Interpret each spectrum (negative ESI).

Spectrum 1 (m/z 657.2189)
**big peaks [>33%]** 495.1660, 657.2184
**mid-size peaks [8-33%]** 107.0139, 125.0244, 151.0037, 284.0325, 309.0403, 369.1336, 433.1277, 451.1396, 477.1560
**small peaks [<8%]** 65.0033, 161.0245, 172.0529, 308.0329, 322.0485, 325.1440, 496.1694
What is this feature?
Fragment formulas: 495.1660 C27H27O9-, 451.1396 C25H23O8-, 309.0403 C17H9O6-, 125.0244 C6H5O3-. Likely formula C33H38O14 ([M-H]-, ion C33H37O14-). Confidence 0.99. Collision energy 27.5.

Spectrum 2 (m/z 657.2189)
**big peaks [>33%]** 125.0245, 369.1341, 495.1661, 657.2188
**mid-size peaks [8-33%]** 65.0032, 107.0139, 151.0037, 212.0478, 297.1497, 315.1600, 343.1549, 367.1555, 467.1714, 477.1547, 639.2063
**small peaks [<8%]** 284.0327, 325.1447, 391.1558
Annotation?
Peaks explained: 495.1661 C27H27O9-, 369.1341 C21H21O6-, 343.1549 C20H23O5-, 315.1600 C19H23O4-, 297.1497 C19H21O3-, 125.0245 C6H5O3-. Likely formula C33H38O14 ([M-H]-, ion C33H37O14-). Confidence 0.99. Collision energy 27.5.

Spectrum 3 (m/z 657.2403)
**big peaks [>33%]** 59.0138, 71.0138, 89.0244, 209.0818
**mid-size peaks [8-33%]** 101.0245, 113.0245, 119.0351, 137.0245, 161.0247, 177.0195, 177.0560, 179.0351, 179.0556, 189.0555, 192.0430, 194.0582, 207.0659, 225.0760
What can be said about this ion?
Peaks explained: 89.0244 C3H5O3-, 59.0138 C2H3O2-. Composition C30H41O16-; not identified further. Confidence 0.95. Collision energy 27.5.

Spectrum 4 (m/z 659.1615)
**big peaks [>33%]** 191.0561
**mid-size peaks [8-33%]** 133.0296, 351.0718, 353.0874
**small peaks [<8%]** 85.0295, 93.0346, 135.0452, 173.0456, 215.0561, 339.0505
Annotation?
Peaks explained: 351.0718 C16H15O9-, 191.0561 C7H11O6-, 135.0452 C8H7O2-, 133.0296 C8H5O2-, 93.0346 C6H5O-, 85.0295 C4H5O2-. Likely formula C31H32O16 ([M-H]-, ion C31H31O16-). Class: Organooxygen compounds. Confidence 0.99. Collision energy 27.5.

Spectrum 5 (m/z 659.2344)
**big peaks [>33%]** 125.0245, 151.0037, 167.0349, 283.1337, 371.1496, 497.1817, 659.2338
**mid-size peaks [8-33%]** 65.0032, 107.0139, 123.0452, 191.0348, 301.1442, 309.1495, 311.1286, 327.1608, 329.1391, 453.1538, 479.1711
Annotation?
Assigned ions: 497.1817 C27H29O9-, 371.1496 C21H23O6-, 167.0349 C8H7O4-, 125.0245 C6H5O3-. Likely formula C33H40O14 ([M-H]-, ion C33H39O14-). Confidence 0.91. Collision energy 27.5.

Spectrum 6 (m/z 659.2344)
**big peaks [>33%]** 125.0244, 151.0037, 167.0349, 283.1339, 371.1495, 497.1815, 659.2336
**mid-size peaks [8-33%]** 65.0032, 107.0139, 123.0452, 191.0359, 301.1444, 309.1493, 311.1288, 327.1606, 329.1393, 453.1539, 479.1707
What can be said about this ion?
Fragment formulas: 497.1815 C27H29O9-, 329.1393 C19H21O5-, 283.1339 C18H19O3-, 167.0349 C8H7O4-, 125.0244 C6H5O3-, 123.0452 C7H7O2-. Likely formula C33H40O14 ([M-H]-, ion C33H39O14-). Confidence 0.91. Collision energy 27.5.

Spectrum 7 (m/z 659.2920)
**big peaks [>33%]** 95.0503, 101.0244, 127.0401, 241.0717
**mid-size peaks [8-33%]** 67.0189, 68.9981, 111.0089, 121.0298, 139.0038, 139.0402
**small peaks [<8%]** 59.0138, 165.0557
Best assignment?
Peaks explained: 241.0717 C11H13O6-, 127.0401 C6H7O3-, 101.0244 C4H5O3-, 95.0503 C6H7O-. Ion formula probably C31H47O15-. Confidence 0.84. Collision energy 27.5.

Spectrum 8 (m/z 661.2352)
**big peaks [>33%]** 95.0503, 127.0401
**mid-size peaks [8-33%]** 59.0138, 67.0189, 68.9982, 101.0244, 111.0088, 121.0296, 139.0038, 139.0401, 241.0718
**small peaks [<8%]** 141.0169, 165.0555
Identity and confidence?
Peaks explained: 241.0718 C11H13O6-, 127.0401 C6H7O3-, 101.0244 C4H5O3-, 95.0503 C6H7O-. The ion is best explained as C29H41O17-. Collision energy 27.5.

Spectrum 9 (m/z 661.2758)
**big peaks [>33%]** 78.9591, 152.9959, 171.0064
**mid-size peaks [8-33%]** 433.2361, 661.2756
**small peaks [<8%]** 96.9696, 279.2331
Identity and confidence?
No annotation. Collision energy 27.5.

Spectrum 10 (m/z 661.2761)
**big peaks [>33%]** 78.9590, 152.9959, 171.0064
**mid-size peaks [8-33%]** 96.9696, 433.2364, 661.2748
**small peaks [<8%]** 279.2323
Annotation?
No confident match or formula. Collision energy 27.5.

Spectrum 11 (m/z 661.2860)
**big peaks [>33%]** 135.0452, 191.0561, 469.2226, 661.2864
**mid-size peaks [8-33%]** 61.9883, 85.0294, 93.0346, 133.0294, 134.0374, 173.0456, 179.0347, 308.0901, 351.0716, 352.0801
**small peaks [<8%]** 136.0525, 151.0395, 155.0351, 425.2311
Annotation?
Assigned ions: 191.0561 C7H11O6-, 135.0452 C8H7O2-. Composition C34H45O13-; not identified further. Confidence 0.93. Collision energy 27.5.

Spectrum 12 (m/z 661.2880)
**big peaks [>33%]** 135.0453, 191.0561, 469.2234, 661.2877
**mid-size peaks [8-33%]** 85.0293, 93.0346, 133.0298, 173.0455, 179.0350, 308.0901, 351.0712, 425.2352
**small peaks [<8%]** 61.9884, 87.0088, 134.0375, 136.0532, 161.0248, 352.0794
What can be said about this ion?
Assigned ions: 191.0561 C7H11O6-, 135.0453 C8H7O2-. Composition C34H45O13-; not identified further. Confidence 0.93. Collision energy 27.5.

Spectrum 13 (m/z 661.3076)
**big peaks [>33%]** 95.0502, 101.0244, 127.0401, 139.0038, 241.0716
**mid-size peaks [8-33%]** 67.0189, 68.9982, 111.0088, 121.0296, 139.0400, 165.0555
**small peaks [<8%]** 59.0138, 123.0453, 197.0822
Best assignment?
Fragments: 241.0716 C11H13O6-, 139.0400 C7H7O3-, 127.0401 C6H7O3-, 101.0244 C4H5O3-, 95.0502 C6H7O-, 67.0189 C4H3O-. The ion is best explained as C31H49O15-. Collision energy 27.5.

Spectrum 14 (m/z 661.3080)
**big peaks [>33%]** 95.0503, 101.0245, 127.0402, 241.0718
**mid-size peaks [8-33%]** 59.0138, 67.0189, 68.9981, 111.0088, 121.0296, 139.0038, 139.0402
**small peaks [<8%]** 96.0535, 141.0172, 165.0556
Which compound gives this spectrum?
Main product ions: 127.0402 C6H7O3-, 95.0503 C6H7O-. Level 4: C31H49O15-. Collision energy 27.5.

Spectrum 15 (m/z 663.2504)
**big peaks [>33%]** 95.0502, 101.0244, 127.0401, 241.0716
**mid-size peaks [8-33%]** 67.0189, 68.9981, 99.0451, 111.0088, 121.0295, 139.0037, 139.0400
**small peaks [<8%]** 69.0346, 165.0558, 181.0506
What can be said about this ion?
Fragments: 241.0716 C11H13O6-, 127.0401 C6H7O3-, 111.0088 C5H3O3-, 101.0244 C4H5O3-, 95.0502 C6H7O-, 67.0189 C4H3O-. Ion formula probably C29H43O17-. Confidence 0.58. Collision energy 27.5.

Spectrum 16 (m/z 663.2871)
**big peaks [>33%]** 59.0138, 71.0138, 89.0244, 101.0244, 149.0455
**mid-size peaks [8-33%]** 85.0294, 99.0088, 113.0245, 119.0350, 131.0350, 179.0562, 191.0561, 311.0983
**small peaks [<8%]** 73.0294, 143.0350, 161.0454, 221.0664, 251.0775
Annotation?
Fragments: 149.0455 C5H9O5-, 89.0244 C3H5O3-, 71.0138 C3H3O2-, 59.0138 C2H3O2-. Composition C30H47O16-; not identified further. Confidence 1.00. Collision energy 27.5.

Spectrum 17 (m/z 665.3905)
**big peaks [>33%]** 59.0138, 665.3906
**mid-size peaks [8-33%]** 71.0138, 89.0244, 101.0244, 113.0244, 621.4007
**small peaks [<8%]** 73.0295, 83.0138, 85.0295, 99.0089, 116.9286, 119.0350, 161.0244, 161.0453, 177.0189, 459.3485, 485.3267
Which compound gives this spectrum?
Assigned ions: 101.0244 C4H5O3-, 89.0244 C3H5O3-, 71.0138 C3H3O2-, 59.0138 C2H3O2-. Likely formula C36H58O11 ([M-H]-, ion C36H57O11-). Confidence 0.98. Collision energy 27.5.

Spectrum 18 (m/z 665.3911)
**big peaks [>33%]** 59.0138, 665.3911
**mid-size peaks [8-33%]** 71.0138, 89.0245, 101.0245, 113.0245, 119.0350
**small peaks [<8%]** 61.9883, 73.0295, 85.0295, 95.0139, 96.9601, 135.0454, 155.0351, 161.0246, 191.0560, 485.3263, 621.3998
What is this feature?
Main product ions: 119.0350 C4H7O4-, 113.0245 C5H5O3-, 101.0245 C4H5O3-, 89.0245 C3H5O3-, 71.0138 C3H3O2-, 59.0138 C2H3O2-. Likely formula C36H58O11 ([M-H]-, ion C36H57O11-). Confidence 0.98. Collision energy 27.5.

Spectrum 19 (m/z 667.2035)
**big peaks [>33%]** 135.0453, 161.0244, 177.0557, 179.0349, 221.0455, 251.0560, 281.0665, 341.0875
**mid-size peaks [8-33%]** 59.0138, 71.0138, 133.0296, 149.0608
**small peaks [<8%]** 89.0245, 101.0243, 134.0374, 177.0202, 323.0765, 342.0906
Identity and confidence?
Fragments: 341.0875 C15H17O9-, 281.0665 C13H13O7-, 179.0349 C9H7O4-, 135.0453 C8H7O2-. Likely formula C34H36O14 ([M-H]-, ion C34H35O14-). Confidence 0.98. Collision energy 27.5.

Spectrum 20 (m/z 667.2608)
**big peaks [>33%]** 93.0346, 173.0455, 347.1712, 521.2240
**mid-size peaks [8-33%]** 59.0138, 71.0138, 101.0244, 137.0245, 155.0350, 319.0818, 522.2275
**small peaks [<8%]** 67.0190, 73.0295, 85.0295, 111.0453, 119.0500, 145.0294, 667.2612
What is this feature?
Fragments: 521.2240 C23H37O13-, 173.0455 C7H9O5-. Likely formula C32H44O15 ([M-H]-, ion C32H43O15-). Confidence 0.95. Collision energy 27.5.

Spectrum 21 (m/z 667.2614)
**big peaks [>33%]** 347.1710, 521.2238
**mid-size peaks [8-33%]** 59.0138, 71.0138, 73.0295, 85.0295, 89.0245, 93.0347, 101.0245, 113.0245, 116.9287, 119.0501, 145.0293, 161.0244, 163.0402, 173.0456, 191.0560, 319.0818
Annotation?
Assigned ions: 521.2238 C23H37O13-, 347.1710 C16H27O8-, 173.0456 C7H9O5-, 59.0138 C2H3O2-. Likely formula C32H44O15 ([M-H]-, ion C32H43O15-). Confidence 0.95. Collision energy 27.5.

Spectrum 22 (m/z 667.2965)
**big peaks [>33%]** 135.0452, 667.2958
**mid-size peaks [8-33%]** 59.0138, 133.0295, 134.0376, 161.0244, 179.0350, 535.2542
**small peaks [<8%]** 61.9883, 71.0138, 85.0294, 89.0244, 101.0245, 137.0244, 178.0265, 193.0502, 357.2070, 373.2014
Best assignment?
Peaks explained: 179.0350 C9H7O4-, 161.0244 C9H5O3-, 135.0452 C8H7O2-, 133.0295 C8H5O2-, 71.0138 C3H3O2-, 59.0138 C2H3O2-. Likely formula C33H48O14 ([M-H]-, ion C33H47O14-). Confidence 0.99. Collision energy 27.5.

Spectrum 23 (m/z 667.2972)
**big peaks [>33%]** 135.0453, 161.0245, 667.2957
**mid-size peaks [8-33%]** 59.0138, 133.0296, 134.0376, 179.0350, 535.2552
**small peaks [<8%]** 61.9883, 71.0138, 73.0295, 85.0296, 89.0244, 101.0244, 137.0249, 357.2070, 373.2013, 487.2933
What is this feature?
Peaks explained: 161.0245 C9H5O3-, 135.0453 C8H7O2-. Composition C33H47O14-; not identified further. Confidence 1.00. Collision energy 27.5.

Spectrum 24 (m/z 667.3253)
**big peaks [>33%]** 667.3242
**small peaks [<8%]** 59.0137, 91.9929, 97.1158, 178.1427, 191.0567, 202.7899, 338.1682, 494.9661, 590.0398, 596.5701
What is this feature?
No confident match or formula. Collision energy 27.5.

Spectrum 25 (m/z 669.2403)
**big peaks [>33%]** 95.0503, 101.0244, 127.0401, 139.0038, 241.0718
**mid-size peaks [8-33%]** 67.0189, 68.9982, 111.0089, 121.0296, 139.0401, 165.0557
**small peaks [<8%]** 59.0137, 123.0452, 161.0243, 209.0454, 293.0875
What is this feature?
Fragment formulas: 127.0401 C6H7O3-, 95.0503 C6H7O-. Composition C31H41O16-; not identified further. Confidence 0.97. Collision energy 27.5.

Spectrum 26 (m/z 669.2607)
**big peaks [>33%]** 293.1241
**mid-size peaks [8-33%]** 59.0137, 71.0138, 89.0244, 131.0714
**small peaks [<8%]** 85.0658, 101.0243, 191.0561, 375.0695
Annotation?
Assigned ions: 293.1241 C12H21O8-, 131.0714 C6H11O3-, 101.0243 C4H5O3-, 89.0244 C3H5O3-, 71.0138 C3H3O2-, 59.0137 C2H3O2-. Ion formula probably C28H45O18-. Confidence 0.73. Collision energy 27.5.

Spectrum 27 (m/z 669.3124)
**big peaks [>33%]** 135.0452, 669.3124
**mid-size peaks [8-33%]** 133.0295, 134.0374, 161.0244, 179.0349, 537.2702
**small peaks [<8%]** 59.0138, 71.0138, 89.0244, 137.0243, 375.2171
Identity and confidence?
Fragments: 161.0244 C9H5O3-, 135.0452 C8H7O2-. Likely formula C33H50O14 ([M-H]-, ion C33H49O14-). Confidence 0.97. Collision energy 27.5.

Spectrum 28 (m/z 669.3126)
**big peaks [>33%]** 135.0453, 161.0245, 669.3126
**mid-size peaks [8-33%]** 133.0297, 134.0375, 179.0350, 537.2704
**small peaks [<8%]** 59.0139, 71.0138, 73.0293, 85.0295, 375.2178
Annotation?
Composition C33H49O14-; not identified further. Confidence 0.97. Collision energy 27.5.

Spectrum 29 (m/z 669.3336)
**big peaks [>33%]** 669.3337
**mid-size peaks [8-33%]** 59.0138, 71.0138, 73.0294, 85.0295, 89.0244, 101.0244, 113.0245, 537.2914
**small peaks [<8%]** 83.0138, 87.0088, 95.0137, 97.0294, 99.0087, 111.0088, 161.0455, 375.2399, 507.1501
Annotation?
Main product ions: 101.0244 C4H5O3-, 71.0138 C3H3O2-. Likely formula C30H54O16 ([M-H]-, ion C30H53O16-). Confidence 0.99. Collision energy 27.5.
